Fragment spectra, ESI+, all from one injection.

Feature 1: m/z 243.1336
84.0444  67 (C4H6NO+ (C7H13NO3 lost)); 86.0964  100 (C5H12N+ (C6H7NO4 lost)); 102.0912  8 (C5H12NO+ (C6H7NO3 lost)); 129.0657  10 (C5H9N2O2+ (C6H10O2 lost)); 132.1017  77 (C6H14NO2+ (C5H5NO2 lost)); 141.0655  7 (C6H9N2O2+ (C5H10O2 lost)); 197.1078  6; 197.1281  74 (C10H17N2O2+ (CH2O2 lost)); 243.1320  12 (C11H19N2O4+ (precursor))
Assignment: The ion is C11H19N2O4+. Likely class: Carboxylic acids and derivatives. (p = 1.00). Observed at 1.9 min.

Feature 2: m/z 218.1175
83.0492  4 (C5H7O+ (C8H9NO lost)); 107.0728  5; 108.0806  5 (C7H10N+ (C6H6O2 lost)); 118.0651  4 (C8H8N+ (C5H8O2 lost)); 120.0806  6 (C8H10N+ (C5H6O2 lost)); 157.0884  3; 158.0963  6 (C11H12N+ (C2H4O2 lost)); 172.1118  19 (C12H14N+ (CH2O2 lost)); 188.1068  58 (C12H14NO+ (CH2O lost)); 200.1066  59 (C13H14NO+ (H2O lost)); 218.1166  100 (C13H16NO2+ (precursor))
Assignment: The ion is C13H16NO2+. (p = 1.00). Observed at 1.9 min.

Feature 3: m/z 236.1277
83.0492  5 (C5H7O+ (C8H11NO2 lost)); 84.0808  18 (C5H10N+ (C8H8O3 lost)); 86.0964  9 (C5H12N+ (C8H6O3 lost)); 94.0649  8 (C6H8N+ (C7H10O3 lost)); 108.0807  7 (C7H10N+ (C6H8O3 lost)); 113.0596  100 (C6H9O2+ (C7H9NO lost)); 120.0803  5 (C8H10N+ (C5H8O3 lost)); 129.1022  5; 137.0708  6; 141.1020  4; 159.0651  10; 172.1119  11 (C12H14N+ (CH2O2 + H2O lost)); 177.1032  5; 188.1067  20 (C12H14NO+ (CH4O2 lost)); 190.1216  9 (C12H16NO+ (CH2O2 lost)); 191.1175  11; 200.1067  33 (C13H14NO+ (2 H2O lost)); 201.1126  4; 208.1444  31; 218.1171  79 (C13H16NO2+ (H2O lost)); 219.1225  36; 219.1488  6
Assignment: The ion is C13H18NO3+. (p = 0.98). Observed at 2.0 min.
Chance of each structure for C13H17NO3 [M+H]+: Virosine B, O=C1C=C2CC3C(O)CC2(O1)C1CCCCN31 (0.14) | O=C1C=C2C(O)CC3CC2(O1)C1CCCCN31 (0.10) | O=C1C=C2CC(O)C3CC2(O1)C1CCCCN31 (0.06) | none of these (0.70)

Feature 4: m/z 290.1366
82.0651  7 (C5H8N+); 86.0600  31; 105.0334  14 (C7H5O+ (C9H15NO3 lost)); 120.0805  7; 143.0813  10; 150.0913  6 (C9H12NO+ (C7H8O3 lost)); 168.1017  100 (C9H14NO2+ (C7H6O2 lost)); 171.0762  10; 290.1380  87 (C16H20NO4+ (precursor))
Assignment: Level 3: C16H19NO4 | [M+H]+ | Benzoylecgonine or isomer | CN1C2CCC1C(C(=O)O)C(OC(=O)c1ccccc1)C2. Compound class: Benzenoids / Benzene and substituted derivatives. Observed at 2.0 min.

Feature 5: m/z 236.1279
101.0596  4 (C5H9O2+ (C8H9NO lost)); 113.0595  2 (C6H9O2+ (C7H9NO lost)); 122.0599  2 (C7H8NO+ (C6H10O2 lost)); 123.0676  3; 124.0756  1 (C7H10NO+ (C6H8O2 lost)); 134.0598  12 (C8H8NO+ (C5H10O2 lost)); 136.1119  5 (C9H14N+ (C4H4O3 lost)); 148.0755  5 (C9H10NO+ (C4H8O2 lost)); 160.0756  6 (C10H10NO+ (C3H8O2 lost)); 162.0911  8 (C10H12NO+ (C3H6O2 lost)); 172.1117  2 (C12H14N+ (CH2O2 + H2O lost)); 190.1223  16 (C12H16NO+ (CH2O2 lost)); 200.1066  2 (C13H14NO+ (2 H2O lost)); 218.1173  35 (C13H16NO2+ (H2O lost)); 236.1276  100 (C13H18NO3+ (precursor))
Assignment: C13H18NO3+; most likely C13H17NO3 as [M+H]+. No structure assigned. Likely class: Benzoxazines. (p = 0.98). Observed at 2.2 min.

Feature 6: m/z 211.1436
81.0337  4 (C5H5O+ (C6H14N2O lost)); 86.0964  19 (C5H12N+ (C6H7NO2 lost)); 96.0443  4 (C5H6NO+ (C6H13NO lost)); 97.0647  62 (C6H9O+ (C5H10N2O lost)); 98.0600  10 (C5H8NO+ (C6H11NO lost)); 105.0333  4 (C7H5O+ (C4H14N2O lost)); 108.0807  5 (C7H10N+ (C4H9NO2 lost)); 110.0600  4 (C6H8NO+ (C5H11NO lost)); 112.0756  15 (C6H10NO+ (C5H9NO lost)); 114.0913  5 (C6H12NO+ (C5H7NO lost)); 115.0864  13 (C5H11N2O+ (C6H8O lost)); 127.0861  5 (C6H11N2O+ (C5H8O lost)); 138.1277  4 (C9H16N+ (C2H3NO2 lost)); 140.0703  7 (C7H10NO2+ (C4H9N lost)); 149.0595  7; 152.1066  14 (C9H14NO+ (C2H5NO lost)); 155.0815  6 (C7H11N2O2+ (C4H8 lost)); 165.1013  8 (C9H13N2O+ (C2H6O lost)); 165.1384  5 (C10H17N2+ (CH2O2 lost)); 166.1226  16 (C10H16NO+ (CH3NO lost)); 169.1332  5 (C9H17N2O+ (C2H2O lost)); 183.1490  11 (C10H19N2O+ (CO lost)); 193.0962  10; 193.1335  22 (C11H17N2O+ (H2O lost)); 194.0993  4; 194.1175  9 (C11H16NO2+ (NH3 lost)); 194.1539  5; 211.1441  100 (C11H19N2O2+ (precursor))
Assignment: The ion is C11H19N2O2+. (p = 1.00). Observed at 2.2 min.

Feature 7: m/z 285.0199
92.0492  5 (C6H6N+ (piece *c1ccc(N)cc1)); 108.0441  35 (C6H6NO+ (C4H4ClN3OS lost)); 156.0110  100 (C6H6NO2S+ (piece *S(=O)(=O)c1ccc(N)cc1)); 285.0198  17 (C10H10ClN4O2S+ (precursor))
Assignment: Neutral formula C10H9ClN4O2S ([M+H]+); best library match Sulfachloropyridazine, SMILES Nc1ccc(S(=O)(=O)Nc2ccc(Cl)nn2)cc1. Compound class: Benzenoids > Benzene and substituted derivatives. Observed at 2.2 min.

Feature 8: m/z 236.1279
113.0596  100 (C6H9O2+ (C7H9NO lost)); 116.1070  9 (C6H14NO+ (C7H4O2 lost)); 159.0653  5; 218.1173  17 (C13H16NO2+ (H2O lost)); 236.1285  21 (C13H18NO3+ (precursor))
Assignment: C13H18NO3+; most likely C13H17NO3 as [M+H]+. No structure assigned. (p = 0.78). Observed at 2.4 min.

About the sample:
Sample origin: Homo sapiens
Instrument: Q Exactive
Extract: methanol-water (1:1)
Material: tooth powder
Clinical group: no disease reported
Method: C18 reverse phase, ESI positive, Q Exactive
Project: phase2 1000 teeth
